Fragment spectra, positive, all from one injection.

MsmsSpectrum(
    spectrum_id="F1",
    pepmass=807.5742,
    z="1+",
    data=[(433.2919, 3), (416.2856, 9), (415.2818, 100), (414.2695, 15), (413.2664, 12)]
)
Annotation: Composition C48H80NaO8+; not identified further. Likely class: Steroids and steroid derivatives. RT = 4.0 min

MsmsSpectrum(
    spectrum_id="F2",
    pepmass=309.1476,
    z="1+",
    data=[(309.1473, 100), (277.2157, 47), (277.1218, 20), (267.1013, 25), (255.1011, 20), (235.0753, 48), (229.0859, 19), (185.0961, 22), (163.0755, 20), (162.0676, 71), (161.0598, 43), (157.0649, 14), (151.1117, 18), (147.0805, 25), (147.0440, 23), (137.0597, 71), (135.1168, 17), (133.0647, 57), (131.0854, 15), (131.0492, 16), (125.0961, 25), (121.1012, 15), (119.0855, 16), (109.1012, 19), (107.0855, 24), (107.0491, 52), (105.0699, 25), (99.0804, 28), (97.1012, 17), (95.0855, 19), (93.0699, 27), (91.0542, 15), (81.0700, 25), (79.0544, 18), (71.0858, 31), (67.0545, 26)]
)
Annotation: Composition C20H21O3+; not identified further. RT = 3.6 min.
Peaks: 67.0545 C5H7+; 71.0858 C5H11+; 79.0544 C6H7+; 81.0700 C6H9+; 91.0542 C7H7+; 93.0699 C7H9+; 95.0855 C7H11+; 97.1012 C7H13+; 99.0804 C6H11O+; 105.0699 C8H9+; 107.0491 C7H7O+; 107.0855 C8H11+; 109.1012 C8H13+; 119.0855 C9H11+; 121.1012 C9H13+; 125.0961 C8H13O+; 131.0492 C9H7O+; 131.0854 C10H11+; 133.0647 C9H9O+; 135.1168 C10H15+; 137.0597 C8H9O2+; 147.0440 C9H7O2+; 147.0805 C10H11O+; 151.1117 C10H15O+; 157.0649 C11H9O+; 161.0598 C10H9O2+; 162.0676 C10H10O2+•; 163.0755 C10H11O2+; 185.0961 C13H13O+; 229.0859 C14H13O3+ (loss of C6H8); 235.0753 C16H11O2+ (loss of C4H10O); 255.1011 C16H15O3+ (loss of C4H6); 267.1013 C17H15O3+ (loss of C3H6); 277.1218 C19H17O2+ (loss of CH4O); 309.1473 precursor

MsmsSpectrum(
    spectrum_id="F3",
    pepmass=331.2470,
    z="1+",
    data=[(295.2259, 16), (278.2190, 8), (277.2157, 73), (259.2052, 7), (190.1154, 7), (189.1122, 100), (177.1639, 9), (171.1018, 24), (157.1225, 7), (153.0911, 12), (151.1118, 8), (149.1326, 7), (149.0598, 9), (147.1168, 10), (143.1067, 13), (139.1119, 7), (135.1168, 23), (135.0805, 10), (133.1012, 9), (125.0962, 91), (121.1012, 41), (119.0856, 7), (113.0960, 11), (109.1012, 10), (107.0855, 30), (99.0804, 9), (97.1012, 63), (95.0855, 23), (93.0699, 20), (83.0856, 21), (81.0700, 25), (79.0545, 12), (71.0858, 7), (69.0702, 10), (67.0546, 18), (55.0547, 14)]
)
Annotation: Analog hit: FA 18:2;O | [M+H]+ | delta +34.0055 | +H2O2. 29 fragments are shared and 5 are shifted. That gives C18H34O5 ([M+H]+). Treat the relationship as a lead only. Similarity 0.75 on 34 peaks. RT = 3.5 min.
Peaks: 55.0547 C4H7+; 67.0546 C5H7+; 69.0702 C5H9+; 71.0858 C5H11+; 79.0545 C6H7+; 81.0700 C6H9+; 83.0856 C6H11+; 93.0699 C7H9+; 95.0855 C7H11+; 97.1012 C7H13+; 99.0804 C6H11O+; 107.0855 C8H11+; 109.1012 C8H13+; 119.0856 C9H11+; 121.1012 C9H13+; 125.0962 C8H13O+; 133.1012 C10H13+; 135.0805 C9H11O+; 135.1168 C10H15+; 139.1119 C9H15O+; 143.1067 C8H15O2+; 147.1168 C11H15+; 149.1326 C11H17+; 153.0911 C9H13O2+; 157.1225 C9H17O2+; 189.1122 C9H17O4+; 277.2157 C18H29O2+ (loss of 3 H2O); 295.2259 C18H31O3+ (loss of 2 H2O)

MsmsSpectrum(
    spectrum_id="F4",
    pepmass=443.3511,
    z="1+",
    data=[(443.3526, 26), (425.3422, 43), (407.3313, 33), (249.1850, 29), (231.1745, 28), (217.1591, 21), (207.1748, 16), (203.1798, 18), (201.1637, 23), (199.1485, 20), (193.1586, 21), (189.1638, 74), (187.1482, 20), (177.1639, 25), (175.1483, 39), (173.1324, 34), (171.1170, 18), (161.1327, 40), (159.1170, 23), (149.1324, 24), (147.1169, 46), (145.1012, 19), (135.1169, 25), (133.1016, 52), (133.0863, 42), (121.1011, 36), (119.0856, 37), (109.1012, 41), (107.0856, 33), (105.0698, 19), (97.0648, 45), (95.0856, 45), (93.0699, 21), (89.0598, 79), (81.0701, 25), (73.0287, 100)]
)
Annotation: Composition C29H47O3+; not identified further. RT = 3.9 min.
Peaks: 73.0287 C3H5O2+; 81.0701 C6H9+; 93.0699 C7H9+; 95.0856 C7H11+; 97.0648 C6H9O+; 105.0698 C8H9+; 107.0856 C8H11+; 109.1012 C8H13+; 119.0856 C9H11+; 121.1011 C9H13+; 133.1016 C10H13+; 135.1169 C10H15+; 145.1012 C11H13+; 147.1169 C11H15+; 149.1324 C11H17+; 159.1170 C12H15+; 161.1327 C12H17+; 171.1170 C13H15+; 173.1324 C13H17+; 175.1483 C13H19+; 177.1639 C13H21+; 187.1482 C14H19+; 189.1638 C14H21+; 193.1586 C13H21O+; 199.1485 C15H19+; 201.1637 C15H21+; 203.1798 C15H23+; 207.1748 C14H23O+; 217.1591 C15H21O+; 231.1745 C16H23O+; 249.1850 C16H25O2+; 407.3313 C29H43O+ (loss of 2 H2O); 425.3422 C29H45O2+ (loss of H2O); 443.3526 precursor

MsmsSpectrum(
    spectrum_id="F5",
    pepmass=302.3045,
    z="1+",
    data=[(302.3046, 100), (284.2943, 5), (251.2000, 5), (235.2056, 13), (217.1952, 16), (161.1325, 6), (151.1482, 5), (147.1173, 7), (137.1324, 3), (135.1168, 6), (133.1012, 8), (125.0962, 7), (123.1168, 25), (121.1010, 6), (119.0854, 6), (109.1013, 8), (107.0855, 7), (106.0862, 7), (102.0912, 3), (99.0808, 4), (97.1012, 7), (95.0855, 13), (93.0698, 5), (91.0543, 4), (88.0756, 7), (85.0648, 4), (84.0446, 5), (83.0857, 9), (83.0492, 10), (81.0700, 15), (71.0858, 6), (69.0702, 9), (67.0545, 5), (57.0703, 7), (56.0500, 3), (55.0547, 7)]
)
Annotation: Composition C18H40NO2+; not identified further. RT = 3.9 min.
Peaks: 55.0547 C4H7+; 57.0703 C4H9+; 67.0545 C5H7+; 69.0702 C5H9+; 71.0858 C5H11+; 81.0700 C6H9+; 83.0492 C5H7O+; 83.0857 C6H11+; 85.0648 C5H9O+; 93.0698 C7H9+; 95.0855 C7H11+; 97.1012 C7H13+; 99.0808 C6H11O+; 107.0855 C8H11+; 109.1013 C8H13+; 121.1010 C9H13+; 123.1168 C9H15+; 125.0962 C8H13O+; 135.1168 C10H15+; 137.1324 C10H17+; 151.1482 C11H19+; 284.2943 C18H38NO+ (loss of H2O); 302.3046 precursor

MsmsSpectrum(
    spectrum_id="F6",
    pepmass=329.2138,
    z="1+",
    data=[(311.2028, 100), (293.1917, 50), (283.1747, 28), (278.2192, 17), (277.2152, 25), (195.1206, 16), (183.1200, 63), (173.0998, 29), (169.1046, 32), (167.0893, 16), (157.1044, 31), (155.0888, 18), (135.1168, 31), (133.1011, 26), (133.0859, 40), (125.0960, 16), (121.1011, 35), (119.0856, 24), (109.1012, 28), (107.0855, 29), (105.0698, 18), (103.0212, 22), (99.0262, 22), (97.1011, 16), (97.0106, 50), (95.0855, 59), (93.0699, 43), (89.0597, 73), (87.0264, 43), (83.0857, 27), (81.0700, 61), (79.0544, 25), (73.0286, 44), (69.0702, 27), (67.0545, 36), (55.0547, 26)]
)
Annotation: Composition C18H33O3S+; not identified further. RT = 4.0 min.
Peaks: 55.0547 C4H7+; 67.0545 C5H7+; 69.0702 C5H9+; 73.0286 C3H5O2+; 79.0544 C6H7+; 81.0700 C6H9+; 83.0857 C6H11+; 87.0264 C4H7S+; 93.0699 C7H9+; 95.0855 C7H11+; 97.0106 C5H5S+; 97.1011 C7H13+; 99.0262 C5H7S+; 103.0212 C4H7OS+; 105.0698 C8H9+; 107.0855 C8H11+; 109.1012 C8H13+; 119.0856 C9H11+; 121.1011 C9H13+; 125.0960 C8H13O+; 133.1011 C10H13+; 135.1168 C10H15+; 155.0888 C9H15S+; 157.1044 C9H17S+; 167.0893 C10H15S+; 169.1046 C10H17S+; 173.0998 C9H17OS+; 183.1200 C11H19S+; 195.1206 C12H19S+; 277.2152 C18H29O2+ (loss of H4OS); 293.1917 C18H29OS+ (loss of 2 H2O); 311.2028 C18H31O2S+ (loss of H2O)

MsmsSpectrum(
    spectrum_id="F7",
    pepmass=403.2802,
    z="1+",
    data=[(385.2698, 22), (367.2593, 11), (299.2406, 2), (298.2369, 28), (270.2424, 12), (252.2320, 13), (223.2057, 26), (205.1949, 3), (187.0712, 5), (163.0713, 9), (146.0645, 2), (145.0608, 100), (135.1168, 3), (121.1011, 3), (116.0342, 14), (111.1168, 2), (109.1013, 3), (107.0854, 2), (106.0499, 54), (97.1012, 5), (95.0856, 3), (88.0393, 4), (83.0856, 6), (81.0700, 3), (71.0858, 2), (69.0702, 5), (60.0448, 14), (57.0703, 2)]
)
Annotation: C20H39N2O6+; most likely C20H38N2O6 as [M+H]+. No structure assigned. Likely class: Carboxylic acids and derivatives. RT = 3.9 min.
Chance of each structure for C20H38N2O6 [M+H]+: CC(C)CCCCCCCCCC(O)CC(=O)NCC(=O)NC(CO)C(=O)O (in silico), p=0.12; CCCCCCCCCCCCC(O)CC(=O)NCC(=O)NC(CO)C(=O)O (in silico), p=0.06; something else, p=0.82
Peaks: 60.0448 C2H6NO+; 69.0702 C5H9+; 83.0856 C6H11+; 97.1012 C7H13+; 106.0499 C3H8NO3+; 116.0342 C4H6NO3+; 145.0608 C5H9N2O3+; 163.0713 C5H11N2O4+; 187.0712 C7H11N2O4+; 223.2057 C15H27O+; 252.2320 C16H30NO+; 270.2424 C16H32NO2+; 298.2369 C17H32NO3+; 367.2593 C20H35N2O4+ (loss of 2 H2O); 385.2698 C20H37N2O5+ (loss of H2O)

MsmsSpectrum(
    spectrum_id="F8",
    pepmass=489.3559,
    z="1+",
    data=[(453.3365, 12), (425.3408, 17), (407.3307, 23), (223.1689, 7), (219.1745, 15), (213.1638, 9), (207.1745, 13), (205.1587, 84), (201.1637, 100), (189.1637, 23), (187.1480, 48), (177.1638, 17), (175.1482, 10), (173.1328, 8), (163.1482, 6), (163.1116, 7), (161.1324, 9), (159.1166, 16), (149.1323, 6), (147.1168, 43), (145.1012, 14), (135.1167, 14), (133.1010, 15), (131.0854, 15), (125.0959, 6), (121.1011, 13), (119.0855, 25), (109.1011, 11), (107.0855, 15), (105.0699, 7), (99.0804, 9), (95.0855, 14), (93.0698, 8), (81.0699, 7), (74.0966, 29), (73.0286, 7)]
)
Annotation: [M+H]+ of C30H48O5: euscaphic acid, CC1CCC2(C(=O)O)CCC3(C)C(=CCC4C5(C)CC(O)C(O)C(C)(C)C5CCC43C)C2C1(C)O, or an isomer much like it. Likely class: Prenol lipids. RT = 3.9 min.
Chance of each structure for C30H48O5 [M+H]+: euscaphic acid, CC1CCC2(C(=O)O)CCC3(C)C(=CCC4C5(C)CC(O)C(O)C(C)(C)C5CCC43C)C2C1(C)O, p=0.49; arjunic acid, CC1(C)CCC2(C(=O)O)CCC3(C)C(=CCC4C5(C)CC(O)C(O)C(C)(C)C5CCC43C)C2C1O, p=0.07; CC(C(=O)O)C1(O)CCC2C3=CCC4C5(C)CC(O)C(O)C(C)(C)C5CCC4(C)C3(C)CCC21C, p=0.04; CC1(C)CCC2(C(=O)O)CCC3(C)C(=CCC4C5(C)CC(O)C(O)C(C)(C)C5CCC43C)C2(O)C1, p=0.04; something else, p=0.36
Peaks: 73.0286 C3H5O2+; 81.0699 C6H9+; 93.0698 C7H9+; 95.0855 C7H11+; 99.0804 C6H11O+; 105.0699 C8H9+; 107.0855 C8H11+; 109.1011 C8H13+; 119.0855 C9H11+; 121.1011 C9H13+; 125.0959 C8H13O+; 131.0854 C10H11+; 133.1010 C10H13+; 135.1167 C10H15+; 145.1012 C11H13+; 147.1168 C11H15+; 149.1323 C11H17+; 159.1166 C12H15+; 161.1324 C12H17+; 163.1116 C11H15O+; 163.1482 C12H19+; 173.1328 C13H17+; 175.1482 C13H19+; 177.1638 C13H21+; 187.1480 C14H19+; 189.1637 C14H21+; 201.1637 C15H21+; 205.1587 C14H21O+; 207.1745 C14H23O+; 213.1638 C16H21+; 219.1745 C15H23O+; 223.1689 C14H23O2+; 407.3307 C29H43O+ (loss of CH6O4); 425.3408 C29H45O2+ (loss of CH2O2 + H2O); 453.3365 C30H45O3+ (loss of 2 H2O)

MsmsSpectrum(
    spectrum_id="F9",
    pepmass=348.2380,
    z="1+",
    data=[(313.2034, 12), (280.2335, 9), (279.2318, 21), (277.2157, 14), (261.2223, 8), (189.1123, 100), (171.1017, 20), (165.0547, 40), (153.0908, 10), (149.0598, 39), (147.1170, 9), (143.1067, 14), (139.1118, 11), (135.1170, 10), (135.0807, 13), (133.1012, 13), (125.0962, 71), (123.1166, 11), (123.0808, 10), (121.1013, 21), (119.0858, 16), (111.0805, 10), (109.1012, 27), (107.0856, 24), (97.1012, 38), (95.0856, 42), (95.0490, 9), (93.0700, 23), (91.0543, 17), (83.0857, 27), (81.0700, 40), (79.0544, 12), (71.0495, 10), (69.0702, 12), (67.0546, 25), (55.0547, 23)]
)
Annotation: C17H34NO6+; most likely C17H30O6 as [M+NH4]+. No structure assigned. RT = 3.5 min.
Peaks: 55.0547 C4H7+; 67.0546 C5H7+; 69.0702 C5H9+; 71.0495 C4H7O+; 79.0544 C6H7+; 81.0700 C6H9+; 83.0857 C6H11+; 91.0543 C7H7+; 93.0700 C7H9+; 95.0490 C6H7O+; 95.0856 C7H11+; 97.1012 C7H13+; 107.0856 C8H11+; 109.1012 C8H13+; 111.0805 C7H11O+; 119.0858 C9H11+; 121.1013 C9H13+; 123.0808 C8H11O+; 123.1166 C9H15+; 125.0962 C8H13O+; 133.1012 C10H13+; 135.0807 C9H11O+; 135.1170 C10H15+; 139.1118 C9H15O+; 143.1067 C8H15O2+; 147.1170 C11H15+; 149.0598 C9H9O2+; 153.0908 C9H13O2+; 165.0547 C9H9O3+; 171.1017 C9H15O3+; 189.1123 C9H17O4+

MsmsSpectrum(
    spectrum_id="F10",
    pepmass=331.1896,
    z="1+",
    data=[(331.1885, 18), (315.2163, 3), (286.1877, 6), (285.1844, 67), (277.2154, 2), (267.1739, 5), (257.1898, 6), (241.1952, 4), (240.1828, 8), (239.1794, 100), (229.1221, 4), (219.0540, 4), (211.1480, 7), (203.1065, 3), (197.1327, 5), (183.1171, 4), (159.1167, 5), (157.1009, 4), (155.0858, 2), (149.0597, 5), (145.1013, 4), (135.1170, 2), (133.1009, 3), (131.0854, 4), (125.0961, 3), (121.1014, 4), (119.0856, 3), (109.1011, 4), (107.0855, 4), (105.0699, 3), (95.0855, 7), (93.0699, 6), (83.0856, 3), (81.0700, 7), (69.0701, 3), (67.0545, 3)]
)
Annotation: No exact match. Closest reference: Gibberellin A12, C=C1CC23CC1CCC2C1(C)CCCC(C)(C(=O)O)C1C3C(=O)O ([M+H]+ 333.2060), shifted by -2.0157 (-H2). 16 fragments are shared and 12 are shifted. Ion C20H27O4+, neutral C20H26O4. Probably two fewer hydrogens (one more ring or double bond); the site is not known. The link is tentative. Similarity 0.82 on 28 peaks. RT = 3.6 min.
Peaks: 81.0700 C6H9+; 93.0699 C7H9+; 95.0855 C7H11+; 105.0699 C8H9+; 107.0855 C8H11+; 109.1011 C8H13+; 119.0856 C9H11+; 121.1014 C9H13+; 131.0854 C10H11+; 133.1009 C10H13+; 135.1170 C10H15+; 145.1013 C11H13+; 155.0858 C12H11+; 157.1009 C12H13+; 159.1167 C12H15+; 183.1171 C14H15+; 197.1327 C15H17+; 211.1480 C16H19+; 229.1221 C15H17O2+; 239.1794 C18H23+ (loss of C2H4O4); 241.1952 C18H25+ (loss of C2H2O4); 257.1898 C18H25O+ (loss of C2H2O3); 267.1739 C19H23O+ (loss of CH2O2 + H2O); 285.1844 C19H25O2+ (loss of CH2O2); 331.1885 precursor

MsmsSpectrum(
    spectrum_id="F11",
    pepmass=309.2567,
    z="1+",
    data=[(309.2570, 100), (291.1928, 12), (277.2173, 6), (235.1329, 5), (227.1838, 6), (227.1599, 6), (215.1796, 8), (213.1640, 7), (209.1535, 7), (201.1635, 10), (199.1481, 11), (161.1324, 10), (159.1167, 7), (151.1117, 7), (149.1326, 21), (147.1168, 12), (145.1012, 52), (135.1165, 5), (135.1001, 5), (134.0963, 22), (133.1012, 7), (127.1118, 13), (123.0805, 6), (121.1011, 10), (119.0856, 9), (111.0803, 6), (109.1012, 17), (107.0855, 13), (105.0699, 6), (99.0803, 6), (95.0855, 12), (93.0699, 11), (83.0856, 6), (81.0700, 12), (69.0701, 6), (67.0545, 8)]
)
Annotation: Composition C23H33+; not identified further. Possibly formed in the source. RT = 3.8 min.
Peaks: 67.0545 C5H7+; 69.0701 C5H9+; 81.0700 C6H9+; 83.0856 C6H11+; 93.0699 C7H9+; 95.0855 C7H11+; 105.0699 C8H9+; 107.0855 C8H11+; 109.1012 C8H13+; 119.0856 C9H11+; 121.1011 C9H13+; 133.1012 C10H13+; 135.1165 C10H15+; 145.1012 C11H13+; 147.1168 C11H15+; 149.1326 C11H17+; 159.1167 C12H15+; 161.1324 C12H17+; 199.1481 C15H19+; 201.1635 C15H21+; 213.1640 C16H21+ (loss of C7H12); 215.1796 C16H23+ (loss of C7H10); 309.2570 precursor

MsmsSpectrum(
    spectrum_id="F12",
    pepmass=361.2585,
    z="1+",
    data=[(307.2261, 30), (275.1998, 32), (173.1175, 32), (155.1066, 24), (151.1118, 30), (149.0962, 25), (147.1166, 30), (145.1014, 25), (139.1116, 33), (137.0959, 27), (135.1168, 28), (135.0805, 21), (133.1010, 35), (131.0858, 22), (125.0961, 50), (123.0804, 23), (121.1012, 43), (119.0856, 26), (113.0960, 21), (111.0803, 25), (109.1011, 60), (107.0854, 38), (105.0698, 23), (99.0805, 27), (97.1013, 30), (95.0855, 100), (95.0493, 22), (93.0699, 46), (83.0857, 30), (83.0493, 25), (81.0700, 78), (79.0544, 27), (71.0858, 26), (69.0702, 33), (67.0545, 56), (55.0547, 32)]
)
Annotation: C19H37O6+; most likely C19H36O6 as [M+H]+. No structure assigned. Likely class: Fatty Acyls. RT = 3.7 min.
Peaks: 55.0547 C4H7+; 67.0545 C5H7+; 69.0702 C5H9+; 71.0858 C5H11+; 79.0544 C6H7+; 81.0700 C6H9+; 83.0493 C5H7O+; 83.0857 C6H11+; 93.0699 C7H9+; 95.0493 C6H7O+; 95.0855 C7H11+; 97.1013 C7H13+; 99.0805 C6H11O+; 105.0698 C8H9+; 107.0854 C8H11+; 109.1011 C8H13+; 111.0803 C7H11O+; 113.0960 C7H13O+; 119.0856 C9H11+; 121.1012 C9H13+; 123.0804 C8H11O+; 125.0961 C8H13O+; 131.0858 C10H11+; 133.1010 C10H13+; 135.0805 C9H11O+; 135.1168 C10H15+; 137.0959 C9H13O+; 139.1116 C9H15O+; 145.1014 C11H13+; 147.1166 C11H15+; 149.0962 C10H13O+; 151.1118 C10H15O+; 155.1066 C9H15O2+; 173.1175 C9H17O3+; 275.1998 C18H27O2+ (loss of CH10O4); 307.2261 C19H31O3+ (loss of 3 H2O)

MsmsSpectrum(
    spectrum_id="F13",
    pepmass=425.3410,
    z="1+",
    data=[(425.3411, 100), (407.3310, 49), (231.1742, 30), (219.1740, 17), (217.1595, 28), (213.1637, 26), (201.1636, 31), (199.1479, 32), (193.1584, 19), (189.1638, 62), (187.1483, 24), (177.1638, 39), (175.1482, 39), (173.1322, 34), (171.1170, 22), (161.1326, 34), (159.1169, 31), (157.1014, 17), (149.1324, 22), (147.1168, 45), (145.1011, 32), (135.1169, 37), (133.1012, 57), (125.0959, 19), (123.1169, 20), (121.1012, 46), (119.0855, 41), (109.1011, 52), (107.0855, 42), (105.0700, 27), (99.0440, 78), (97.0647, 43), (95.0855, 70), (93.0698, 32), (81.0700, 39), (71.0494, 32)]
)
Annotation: Composition C29H45O2+; not identified further. Possibly an in-source product of F8. RT = 3.9 min.
Peaks: 71.0494 C4H7O+; 81.0700 C6H9+; 93.0698 C7H9+; 95.0855 C7H11+; 97.0647 C6H9O+; 99.0440 C5H7O2+; 105.0700 C8H9+; 107.0855 C8H11+; 109.1011 C8H13+; 119.0855 C9H11+; 121.1012 C9H13+; 123.1169 C9H15+; 125.0959 C8H13O+; 133.1012 C10H13+; 135.1169 C10H15+; 145.1011 C11H13+; 147.1168 C11H15+; 149.1324 C11H17+; 157.1014 C12H13+; 159.1169 C12H15+; 161.1326 C12H17+; 171.1170 C13H15+; 173.1322 C13H17+; 175.1482 C13H19+; 177.1638 C13H21+; 187.1483 C14H19+; 189.1638 C14H21+; 193.1584 C13H21O+; 199.1479 C15H19+; 201.1636 C15H21+; 213.1637 C16H21+; 217.1595 C15H21O+; 219.1740 C15H23O+; 231.1742 C16H23O+; 407.3310 C29H43O+ (loss of H2O); 425.3411 precursor

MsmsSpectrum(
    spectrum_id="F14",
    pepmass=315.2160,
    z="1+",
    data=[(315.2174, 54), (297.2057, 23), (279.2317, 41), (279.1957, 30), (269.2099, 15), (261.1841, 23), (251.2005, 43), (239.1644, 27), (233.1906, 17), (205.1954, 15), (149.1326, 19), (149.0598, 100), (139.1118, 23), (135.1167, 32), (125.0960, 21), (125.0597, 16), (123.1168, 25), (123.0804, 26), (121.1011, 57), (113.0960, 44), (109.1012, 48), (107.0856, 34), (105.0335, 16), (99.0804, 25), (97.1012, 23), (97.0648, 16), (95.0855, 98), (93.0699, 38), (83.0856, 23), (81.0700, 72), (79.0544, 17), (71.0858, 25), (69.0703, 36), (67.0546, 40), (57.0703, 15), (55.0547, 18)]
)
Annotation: C17H31O5+; most likely C17H30O5 as [M+H]+. No structure assigned. RT = 3.7 min.
Peaks: 55.0547 C4H7+; 57.0703 C4H9+; 67.0546 C5H7+; 69.0703 C5H9+; 71.0858 C5H11+; 79.0544 C6H7+; 81.0700 C6H9+; 83.0856 C6H11+; 93.0699 C7H9+; 95.0855 C7H11+; 97.0648 C6H9O+; 97.1012 C7H13+; 99.0804 C6H11O+; 105.0335 C7H5O+; 107.0856 C8H11+; 109.1012 C8H13+; 113.0960 C7H13O+; 121.1011 C9H13+; 123.0804 C8H11O+; 123.1168 C9H15+; 125.0597 C7H9O2+; 125.0960 C8H13O+; 135.1167 C10H15+; 139.1118 C9H15O+; 149.0598 C9H9O2+; 149.1326 C11H17+; 205.1954 C15H25+; 233.1906 C16H25O+ (loss of CH6O4); 239.1644 C14H23O3+ (loss of C3H8O2); 251.2005 C16H27O2+ (loss of CH2O2 + H2O); 261.1841 C17H25O2+ (loss of 3 H2O); 269.2099 C16H29O3+ (loss of CH2O2); 279.1957 C17H27O3+ (loss of 2 H2O); 297.2057 C17H29O4+ (loss of H2O); 315.2174 precursor

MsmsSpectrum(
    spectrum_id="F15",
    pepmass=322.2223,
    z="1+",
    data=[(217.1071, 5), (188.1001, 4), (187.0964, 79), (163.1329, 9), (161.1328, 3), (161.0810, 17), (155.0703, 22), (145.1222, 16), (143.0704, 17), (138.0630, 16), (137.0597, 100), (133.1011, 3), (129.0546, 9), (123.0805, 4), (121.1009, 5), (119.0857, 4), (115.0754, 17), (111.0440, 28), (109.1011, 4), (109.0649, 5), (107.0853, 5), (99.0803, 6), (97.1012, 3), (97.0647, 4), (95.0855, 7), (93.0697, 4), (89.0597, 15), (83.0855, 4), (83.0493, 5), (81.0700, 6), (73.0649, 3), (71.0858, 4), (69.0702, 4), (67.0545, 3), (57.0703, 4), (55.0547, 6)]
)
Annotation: C15H32NO6+; most likely C15H28O6 as [M+NH4]+. No structure assigned. Likely class: Fatty Acyls. RT = 3.7 min.
Peaks: 55.0547 C4H7+; 69.0702 C5H9+; 71.0858 C5H11+; 81.0700 C6H9+; 83.0493 C5H7O+; 83.0855 C6H11+; 89.0597 C4H9O2+; 93.0697 C7H9+; 95.0855 C7H11+; 97.0647 C6H9O+; 99.0803 C6H11O+; 107.0853 C8H11+; 109.0649 C7H9O+; 109.1011 C8H13+; 111.0440 C6H7O2+; 115.0754 C6H11O2+; 121.1009 C9H13+; 123.0805 C8H11O+; 129.0546 C6H9O3+; 137.0597 C8H9O2+; 143.0704 C7H11O3+; 145.1222 C8H17O2+; 155.0703 C8H11O3+; 161.0810 C7H13O4+; 163.1329 C8H19O3+

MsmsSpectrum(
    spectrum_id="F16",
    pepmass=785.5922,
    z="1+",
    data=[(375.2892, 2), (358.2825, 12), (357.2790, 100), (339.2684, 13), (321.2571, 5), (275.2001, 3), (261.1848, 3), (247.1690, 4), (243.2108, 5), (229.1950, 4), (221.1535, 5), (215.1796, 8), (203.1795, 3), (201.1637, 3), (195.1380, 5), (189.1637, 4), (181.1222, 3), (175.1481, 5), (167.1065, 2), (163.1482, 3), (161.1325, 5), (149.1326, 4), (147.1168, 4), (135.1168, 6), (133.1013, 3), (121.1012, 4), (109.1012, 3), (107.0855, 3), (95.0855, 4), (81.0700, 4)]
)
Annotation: Composition C48H81O8+; not identified further. Likely class: Steroids and steroid derivatives. RT = 4.0 min.
Chance of each structure for C24H40O4 [2M+H]+: Deoxycholic acid, CC(CCC(=O)O)C1CCC2C3CCC4CC(O)CCC4(C)C3CC(O)C12C, p=0.30; ChenoDeoxyCholic acid, CC(CCC(=O)O)C1CCC2C3C(O)CC4CC(O)CCC4(C)C3CCC12C, p=0.13; Hyodeoxycholic acid, CC(CCC(=O)O)C1CCC2C3CC(O)C4CC(O)CCC4(C)C3CCC12C, p=0.05; CC(CCC(=O)O)C1CCC2C3CCC4CC(O)CCC4(C)C3C(O)CC12C, p=0.04; 1beta,3alpha-Dihydroxy-5beta-cholan-24-oic Acid, CC(CCC(=O)O)C1CCC2C3CCC4CC(O)CC(O)C4(C)C3CCC12C, p=0.03; something else, p=0.45
Peaks: 81.0700 C6H9+; 95.0855 C7H11+; 121.1012 C9H13+; 135.1168 C10H15+; 149.1326 C11H17+; 161.1325 C12H17+; 175.1481 C13H19+; 195.1380 C12H19O2+; 215.1796 C16H23+; 221.1535 C14H21O2+; 243.2108 C18H27+; 247.1690 C16H23O2+; 321.2571 C24H33+; 339.2684 C24H35O+; 357.2790 C24H37O2+

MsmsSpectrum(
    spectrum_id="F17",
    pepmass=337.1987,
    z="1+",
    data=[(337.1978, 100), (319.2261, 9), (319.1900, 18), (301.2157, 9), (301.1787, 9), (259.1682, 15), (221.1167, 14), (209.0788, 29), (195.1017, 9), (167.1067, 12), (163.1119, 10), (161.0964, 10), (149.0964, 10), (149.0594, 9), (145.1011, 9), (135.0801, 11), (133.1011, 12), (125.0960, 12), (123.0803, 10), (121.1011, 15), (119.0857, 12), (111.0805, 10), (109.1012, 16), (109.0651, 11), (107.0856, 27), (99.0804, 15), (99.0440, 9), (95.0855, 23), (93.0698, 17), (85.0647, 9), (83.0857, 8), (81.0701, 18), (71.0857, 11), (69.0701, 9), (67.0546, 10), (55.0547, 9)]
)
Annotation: Composition C17H30NaO5+; not identified further. Another ion of the same compound would help confirm this. RT = 3.5 min.
Peaks: 55.0547 C4H7+; 67.0546 C5H7+; 69.0701 C5H9+; 71.0857 C5H11+; 81.0701 C6H9+; 83.0857 C6H11+; 85.0647 C5H9O+; 93.0698 C7H9+; 95.0855 C7H11+; 99.0440 C5H7O2+; 99.0804 C6H11O+; 107.0856 C8H11+; 109.0651 C7H9O+; 109.1012 C8H13+; 111.0805 C7H11O+; 119.0857 C9H11+; 121.1011 C9H13+; 123.0803 C8H11O+; 125.0960 C8H13O+; 133.1011 C10H13+; 135.0801 C9H11O+; 145.1011 C11H13+; 149.0594 C9H9O2+; 149.0964 C10H13O+; 161.0964 C11H13O+; 163.1119 C11H15O+; 167.1067 C10H15O2+; 195.1017 C11H15O3+; 209.0788 C9H14NaO4+; 337.1978 precursor

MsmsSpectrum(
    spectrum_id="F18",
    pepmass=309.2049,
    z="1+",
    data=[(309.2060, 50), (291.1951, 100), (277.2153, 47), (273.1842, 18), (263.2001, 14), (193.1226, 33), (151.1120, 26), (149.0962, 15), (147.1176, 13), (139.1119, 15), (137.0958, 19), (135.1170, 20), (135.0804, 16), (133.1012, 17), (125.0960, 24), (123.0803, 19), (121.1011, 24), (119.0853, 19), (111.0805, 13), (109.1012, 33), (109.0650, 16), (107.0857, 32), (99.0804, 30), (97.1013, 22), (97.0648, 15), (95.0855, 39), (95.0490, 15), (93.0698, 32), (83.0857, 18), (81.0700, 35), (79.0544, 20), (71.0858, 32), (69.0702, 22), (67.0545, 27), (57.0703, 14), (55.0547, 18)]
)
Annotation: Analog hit: FA 18:3;O2 | [M+H-H2O]+ | delta +15.9949 | +O. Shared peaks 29, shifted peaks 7. That gives C18H29O4+. Suggests an extra oxygen (hydroxylated or oxidized form). The link is tentative. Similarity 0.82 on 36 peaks. RT = 3.8 min.
Peaks: 55.0547 C4H7+; 67.0545 C5H7+; 69.0702 C5H9+; 79.0544 C6H7+; 81.0700 C6H9+; 83.0857 C6H11+; 93.0698 C7H9+; 95.0490 C6H7O+; 95.0855 C7H11+; 97.0648 C6H9O+; 97.1013 C7H13+; 99.0804 C6H11O+; 107.0857 C8H11+; 109.0650 C7H9O+; 109.1012 C8H13+; 111.0805 C7H11O+; 119.0853 C9H11+; 121.1011 C9H13+; 123.0803 C8H11O+; 125.0960 C8H13O+; 133.1012 C10H13+; 135.0804 C9H11O+; 135.1170 C10H15+; 137.0958 C9H13O+; 139.1119 C9H15O+; 147.1176 C11H15+; 149.0962 C10H13O+; 151.1120 C10H15O+; 193.1226 C12H17O2+; 291.1951 C18H27O3+ (loss of H2O); 309.2060 precursor

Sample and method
Source given for the study: environmental samples
MS platform: Q Exactive
Preparation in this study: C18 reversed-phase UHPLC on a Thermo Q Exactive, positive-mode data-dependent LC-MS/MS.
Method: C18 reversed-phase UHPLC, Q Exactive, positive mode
Project: EMP 500 Metabolomics
